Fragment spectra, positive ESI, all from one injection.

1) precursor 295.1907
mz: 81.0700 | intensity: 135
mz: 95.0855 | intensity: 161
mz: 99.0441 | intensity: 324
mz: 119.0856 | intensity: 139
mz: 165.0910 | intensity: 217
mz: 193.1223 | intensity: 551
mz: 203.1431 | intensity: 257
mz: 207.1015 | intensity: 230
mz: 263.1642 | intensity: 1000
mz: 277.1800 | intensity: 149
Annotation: Likely formula C17H26O4 ([M+H]+, ion C17H27O4+). (p = 0.91). Elutes at 592 s.
Fragment ions: 277.1800: C17H25O3+ (loss of H2O); 263.1642: C16H23O3+ (loss of CH4O); 207.1015: C12H15O3+ (loss of C5H12O); 203.1431: C14H19O+ (loss of C3H8O3); 193.1223: C12H17O2+; 165.0910: C10H13O2+; 119.0856: C9H11+; 99.0441: C5H7O2+; 95.0855: C7H11+; 81.0700: C6H9+

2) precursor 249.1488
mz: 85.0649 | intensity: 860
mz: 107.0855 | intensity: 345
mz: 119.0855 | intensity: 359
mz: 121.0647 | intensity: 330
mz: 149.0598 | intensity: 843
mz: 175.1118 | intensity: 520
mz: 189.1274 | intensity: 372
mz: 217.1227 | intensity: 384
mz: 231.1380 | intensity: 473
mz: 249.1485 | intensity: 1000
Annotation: Ion formula C15H21O3+; adduct and structure open. (p = 1.00). Elutes at 593 s.
Fragment ions: 249.1485: precursor; 231.1380: C15H19O2+ (loss of H2O); 217.1227: C14H17O2+ (loss of CH4O); 189.1274: C13H17O+ (loss of C2H4O2); 175.1118: C12H15O+ (loss of C3H6O2); 149.0598: C9H9O2+; 121.0647: C8H9O+; 119.0855: C9H11+; 107.0855: C8H11+; 85.0649: C5H9O+

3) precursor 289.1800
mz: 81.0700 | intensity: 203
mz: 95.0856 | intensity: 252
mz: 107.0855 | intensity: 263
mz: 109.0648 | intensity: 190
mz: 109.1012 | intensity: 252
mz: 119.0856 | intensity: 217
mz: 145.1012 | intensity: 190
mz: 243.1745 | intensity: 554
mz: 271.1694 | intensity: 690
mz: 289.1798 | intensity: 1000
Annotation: Ion formula C18H25O3+; adduct and structure open. (p = 0.99). Elutes at 593 s.
Fragment ions: 289.1798: precursor; 271.1694: C18H23O2+ (loss of H2O); 243.1745: C17H23O+ (loss of CH2O2); 145.1012: C11H13+; 119.0856: C9H11+; 109.1012: C8H13+; 109.0648: C7H9O+; 107.0855: C8H11+; 95.0856: C7H11+; 81.0700: C6H9+

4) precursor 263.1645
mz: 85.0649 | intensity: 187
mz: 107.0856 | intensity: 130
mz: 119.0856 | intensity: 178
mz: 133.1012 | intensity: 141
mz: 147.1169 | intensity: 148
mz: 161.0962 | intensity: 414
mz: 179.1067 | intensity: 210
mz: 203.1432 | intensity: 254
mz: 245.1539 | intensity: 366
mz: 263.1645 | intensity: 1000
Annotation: Ion formula C16H23O3+; adduct and structure open. (p = 1.00). Elutes at 594 s.
Fragment ions: 263.1645: precursor; 245.1539: C16H21O2+ (loss of H2O); 203.1432: C14H19O+ (loss of C2H4O2); 179.1067: C11H15O2+ (loss of C5H8O); 161.0962: C11H13O+; 147.1169: C11H15+; 119.0856: C9H11+; 107.0856: C8H11+; 85.0649: C5H9O+

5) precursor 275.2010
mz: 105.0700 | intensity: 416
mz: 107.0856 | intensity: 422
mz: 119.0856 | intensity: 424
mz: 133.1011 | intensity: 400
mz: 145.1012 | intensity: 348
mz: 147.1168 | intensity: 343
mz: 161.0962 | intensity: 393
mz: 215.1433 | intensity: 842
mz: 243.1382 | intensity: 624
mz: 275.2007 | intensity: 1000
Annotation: Ion formula C18H27O2+; adduct and structure open. (p = 1.00). Elutes at 594 s.
Fragment ions: 275.2007: precursor; 215.1433: C15H19O+ (loss of C3H8O); 161.0962: C11H13O+; 147.1168: C11H15+; 145.1012: C11H13+; 119.0856: C9H11+; 107.0856: C8H11+; 105.0700: C8H9+

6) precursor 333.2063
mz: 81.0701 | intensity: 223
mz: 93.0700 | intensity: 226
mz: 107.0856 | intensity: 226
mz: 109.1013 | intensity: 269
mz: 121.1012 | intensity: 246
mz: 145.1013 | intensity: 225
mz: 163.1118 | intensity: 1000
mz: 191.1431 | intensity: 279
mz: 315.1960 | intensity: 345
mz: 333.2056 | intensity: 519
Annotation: Likely formula C20H28O4 ([M+H]+, ion C20H29O4+). (p = 0.84). Elutes at 595 s.
Fragment ions: 333.2056: precursor; 315.1960: C20H27O3+ (loss of H2O); 191.1431: C13H19O+; 163.1118: C11H15O+; 145.1013: C11H13+; 109.1013: C8H13+; 107.0856: C8H11+; 93.0700: C7H9+; 81.0701: C6H9+

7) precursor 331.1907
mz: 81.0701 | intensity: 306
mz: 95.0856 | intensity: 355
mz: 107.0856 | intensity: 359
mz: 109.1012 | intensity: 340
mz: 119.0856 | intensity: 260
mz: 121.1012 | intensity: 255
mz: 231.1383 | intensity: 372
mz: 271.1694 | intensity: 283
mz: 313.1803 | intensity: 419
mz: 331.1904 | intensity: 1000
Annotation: Ion formula C20H27O4+; adduct and structure open. (p = 1.00). Elutes at 595 s.
Fragment ions: 331.1904: precursor; 313.1803: C20H25O3+ (loss of H2O); 271.1694: C18H23O2+ (loss of C2H4O2); 231.1383: C15H19O2+; 119.0856: C9H11+; 109.1012: C8H13+; 107.0856: C8H11+; 95.0856: C7H11+; 81.0701: C6H9+

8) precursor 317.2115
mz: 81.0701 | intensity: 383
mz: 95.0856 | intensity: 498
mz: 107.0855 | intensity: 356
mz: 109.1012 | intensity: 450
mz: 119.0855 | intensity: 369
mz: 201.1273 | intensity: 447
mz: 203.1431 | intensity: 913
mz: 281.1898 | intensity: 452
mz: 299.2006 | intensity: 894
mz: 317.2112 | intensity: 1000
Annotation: Ion formula C20H29O3+; adduct and structure open. (p = 1.00). Elutes at 597 s.
Fragment ions: 317.2112: precursor; 299.2006: C20H27O2+ (loss of H2O); 281.1898: C20H25O+ (loss of 2 H2O); 203.1431: C14H19O+; 201.1273: C14H17O+; 119.0855: C9H11+; 109.1012: C8H13+; 107.0855: C8H11+; 95.0856: C7H11+; 81.0701: C6H9+

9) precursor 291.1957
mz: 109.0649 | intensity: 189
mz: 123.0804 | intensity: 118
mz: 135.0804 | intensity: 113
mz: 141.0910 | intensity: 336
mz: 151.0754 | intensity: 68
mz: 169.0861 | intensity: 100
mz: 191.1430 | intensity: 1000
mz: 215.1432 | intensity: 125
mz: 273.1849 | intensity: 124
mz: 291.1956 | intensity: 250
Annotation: Ion formula C18H27O3+; adduct and structure open. (p = 1.00). Elutes at 598 s.
Fragment ions: 291.1956: precursor; 273.1849: C18H25O2+ (loss of H2O); 215.1432: C15H19O+ (loss of C3H8O2); 191.1430: C13H19O+; 169.0861: C9H13O3+; 151.0754: C9H11O2+; 141.0910: C8H13O2+; 135.0804: C9H11O+; 109.0649: C7H9O+

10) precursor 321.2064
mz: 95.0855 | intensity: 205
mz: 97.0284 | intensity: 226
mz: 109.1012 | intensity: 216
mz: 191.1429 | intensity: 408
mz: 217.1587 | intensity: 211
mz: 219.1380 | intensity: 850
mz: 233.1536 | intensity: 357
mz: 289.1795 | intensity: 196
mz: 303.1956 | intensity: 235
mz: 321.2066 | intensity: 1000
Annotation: Ion formula C19H29O4+; adduct and structure open. (p = 1.00). Elutes at 598 s.
Fragment ions: 321.2066: precursor; 303.1956: C19H27O3+ (loss of H2O); 289.1795: C18H25O3+ (loss of CH4O); 233.1536: C15H21O2+ (loss of C4H8O2); 219.1380: C14H19O2+; 217.1587: C15H21O+; 191.1429: C13H19O+; 109.1012: C8H13+; 97.0284: C5H5O2+; 95.0855: C7H11+

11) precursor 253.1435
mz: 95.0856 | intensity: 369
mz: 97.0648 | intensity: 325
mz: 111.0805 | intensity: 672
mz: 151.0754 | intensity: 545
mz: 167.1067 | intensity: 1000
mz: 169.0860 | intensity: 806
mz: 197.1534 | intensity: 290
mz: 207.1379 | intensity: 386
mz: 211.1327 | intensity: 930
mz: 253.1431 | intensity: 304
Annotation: Ion formula C14H21O4+; adduct and structure open. (p = 1.00). Elutes at 599 s.
Fragment ions: 253.1431: precursor; 211.1327: C12H19O3+ (loss of C2H2O); 207.1379: C13H19O2+ (loss of CH2O2); 197.1534: C12H21O2+ (loss of C2O2); 169.0860: C9H13O3+ (loss of C5H8O); 167.1067: C10H15O2+ (loss of C4H6O2); 151.0754: C9H11O2+; 111.0805: C7H11O+; 97.0648: C6H9O+; 95.0856: C7H11+

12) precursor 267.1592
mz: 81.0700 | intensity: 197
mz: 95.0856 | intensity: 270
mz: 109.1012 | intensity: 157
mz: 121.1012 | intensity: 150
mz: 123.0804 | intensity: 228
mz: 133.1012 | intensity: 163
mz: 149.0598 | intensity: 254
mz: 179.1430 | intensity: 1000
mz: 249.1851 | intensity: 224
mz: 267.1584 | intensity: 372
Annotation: Ion formula C15H23O4+; adduct and structure open. (p = 1.00). Elutes at 600 s.
Fragment ions: 267.1584: precursor; 179.1430: C12H19O+ (loss of C3H4O3); 149.0598: C9H9O2+; 109.1012: C8H13+; 95.0856: C7H11+; 81.0700: C6H9+

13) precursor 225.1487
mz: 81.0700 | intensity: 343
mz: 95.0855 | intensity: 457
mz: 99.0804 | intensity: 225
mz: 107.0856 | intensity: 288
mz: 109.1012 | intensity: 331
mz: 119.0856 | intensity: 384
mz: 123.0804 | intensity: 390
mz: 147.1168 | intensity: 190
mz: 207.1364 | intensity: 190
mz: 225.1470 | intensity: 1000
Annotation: Ion formula C13H21O3+; adduct and structure open. (p = 1.00). Elutes at 600 s.
Fragment ions: 225.1470: precursor; 147.1168: C11H15+ (loss of C2H6O3); 119.0856: C9H11+; 109.1012: C8H13+; 107.0856: C8H11+; 99.0804: C6H11O+; 95.0855: C7H11+; 81.0700: C6H9+

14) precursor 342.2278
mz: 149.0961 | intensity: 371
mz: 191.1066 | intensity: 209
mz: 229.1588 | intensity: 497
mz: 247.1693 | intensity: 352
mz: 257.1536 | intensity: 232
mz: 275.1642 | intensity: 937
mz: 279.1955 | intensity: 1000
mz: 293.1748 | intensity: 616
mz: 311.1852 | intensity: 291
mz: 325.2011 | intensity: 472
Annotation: Likely formula C18H28O5 ([M+NH4]+, ion C18H32NO5+). (p = 0.99). Elutes at 602 s.
Fragment ions: 325.2011: C18H29O5+ (loss of NH3); 311.1852: C17H27O5+ (loss of CH5N); 293.1748: C17H25O4+ (loss of CH7NO); 279.1955: C17H27O3+ (loss of CH5NO2); 275.1642: C17H23O3+ (loss of CH9NO2); 257.1536: C17H21O2+ (loss of CH11NO3); 247.1693: C16H23O2+ (loss of C2H9NO3); 229.1588: C16H21O+; 149.0961: C10H13O+

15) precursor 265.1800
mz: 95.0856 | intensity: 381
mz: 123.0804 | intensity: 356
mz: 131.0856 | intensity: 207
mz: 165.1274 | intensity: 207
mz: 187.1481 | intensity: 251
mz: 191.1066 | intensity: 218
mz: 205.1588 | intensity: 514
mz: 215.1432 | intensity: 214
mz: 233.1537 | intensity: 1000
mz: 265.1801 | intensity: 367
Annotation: Ion formula C16H25O3+; adduct and structure open. (p = 1.00). Elutes at 602 s.
Fragment ions: 265.1801: precursor; 233.1537: C15H21O2+ (loss of CH4O); 215.1432: C15H19O+ (loss of CH6O2); 205.1588: C14H21O+ (loss of C2H4O2); 191.1066: C12H15O2+ (loss of C4H10O); 187.1481: C14H19+ (loss of C2H6O3); 165.1274: C11H17O+; 131.0856: C10H11+; 95.0856: C7H11+

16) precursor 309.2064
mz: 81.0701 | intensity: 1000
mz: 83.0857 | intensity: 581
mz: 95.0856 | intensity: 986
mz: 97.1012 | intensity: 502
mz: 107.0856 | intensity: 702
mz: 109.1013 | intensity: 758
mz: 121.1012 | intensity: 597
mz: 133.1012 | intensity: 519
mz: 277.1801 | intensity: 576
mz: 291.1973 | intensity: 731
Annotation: Ion formula C18H29O4+; adduct and structure open. (p = 1.00). Elutes at 604 s.
Fragment ions: 277.1801: C17H25O3+ (loss of CH4O); 109.1013: C8H13+; 107.0856: C8H11+; 97.1012: C7H13+; 95.0856: C7H11+; 83.0857: C6H11+; 81.0701: C6H9+

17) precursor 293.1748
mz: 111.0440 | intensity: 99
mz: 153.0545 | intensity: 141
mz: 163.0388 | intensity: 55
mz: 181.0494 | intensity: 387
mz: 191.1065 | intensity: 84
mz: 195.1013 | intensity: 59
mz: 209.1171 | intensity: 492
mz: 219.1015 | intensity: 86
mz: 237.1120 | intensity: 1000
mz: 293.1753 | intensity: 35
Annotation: Ion formula C17H25O4+; adduct and structure open. (p = 0.99). Elutes at 605 s.
Fragment ions: 293.1753: precursor; 237.1120: C13H17O4+ (loss of C4H8); 219.1015: C13H15O3+ (loss of C4H10O); 209.1171: C12H17O3+ (loss of C5H8O); 195.1013: C11H15O3+ (loss of C6H10O); 191.1065: C12H15O2+; 181.0494: C9H9O4+; 163.0388: C9H7O3+; 153.0545: C8H9O3+; 111.0440: C6H7O2+

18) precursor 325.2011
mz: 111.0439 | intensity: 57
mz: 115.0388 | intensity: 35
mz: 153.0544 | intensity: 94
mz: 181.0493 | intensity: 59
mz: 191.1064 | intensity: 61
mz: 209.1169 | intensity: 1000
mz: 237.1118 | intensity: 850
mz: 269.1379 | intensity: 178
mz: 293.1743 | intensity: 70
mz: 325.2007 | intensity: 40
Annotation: Best ion formula, uncertain: C18H29O5+. (p = 0.84). Elutes at 606 s.
Fragment ions: 325.2007: precursor; 293.1743: C17H25O4+ (loss of CH4O); 269.1379: C14H21O5+ (loss of C4H8); 237.1118: C13H17O4+ (loss of C5H12O); 209.1169: C12H17O3+; 191.1064: C12H15O2+; 181.0493: C9H9O4+; 153.0544: C8H9O3+; 111.0439: C6H7O2+

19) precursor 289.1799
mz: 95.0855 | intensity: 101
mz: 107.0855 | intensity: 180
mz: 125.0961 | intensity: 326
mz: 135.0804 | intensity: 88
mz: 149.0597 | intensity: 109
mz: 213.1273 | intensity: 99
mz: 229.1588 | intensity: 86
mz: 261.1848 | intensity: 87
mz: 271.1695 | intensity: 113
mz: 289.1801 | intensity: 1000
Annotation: Ion formula C18H25O3+; adduct and structure open. (p = 1.00). Elutes at 607 s.
Fragment ions: 289.1801: precursor; 271.1695: C18H23O2+ (loss of H2O); 261.1848: C17H25O2+ (loss of CO); 229.1588: C16H21O+ (loss of C2H4O2); 213.1273: C15H17O+ (loss of C3H8O2); 149.0597: C9H9O2+; 135.0804: C9H11O+; 125.0961: C8H13O+; 107.0855: C8H11+; 95.0855: C7H11+

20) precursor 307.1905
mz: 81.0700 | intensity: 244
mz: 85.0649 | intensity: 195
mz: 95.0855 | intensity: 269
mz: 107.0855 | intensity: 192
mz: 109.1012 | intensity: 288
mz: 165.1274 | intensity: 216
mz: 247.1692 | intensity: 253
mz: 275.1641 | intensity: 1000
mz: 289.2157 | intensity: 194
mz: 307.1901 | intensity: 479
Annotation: Ion formula C18H27O4+; adduct and structure open. (p = 0.98). Elutes at 607 s.
Fragment ions: 307.1901: precursor; 275.1641: C17H23O3+ (loss of CH4O); 247.1692: C16H23O2+ (loss of C2H4O2); 165.1274: C11H17O+; 109.1012: C8H13+; 107.0855: C8H11+; 95.0855: C7H11+; 85.0649: C5H9O+; 81.0700: C6H9+

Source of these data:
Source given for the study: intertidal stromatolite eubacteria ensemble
Instrument: Q Exactive
Site: S7
Setting: stromatolite barrage pool
Material: pool water (dissolved organic matter)
Method: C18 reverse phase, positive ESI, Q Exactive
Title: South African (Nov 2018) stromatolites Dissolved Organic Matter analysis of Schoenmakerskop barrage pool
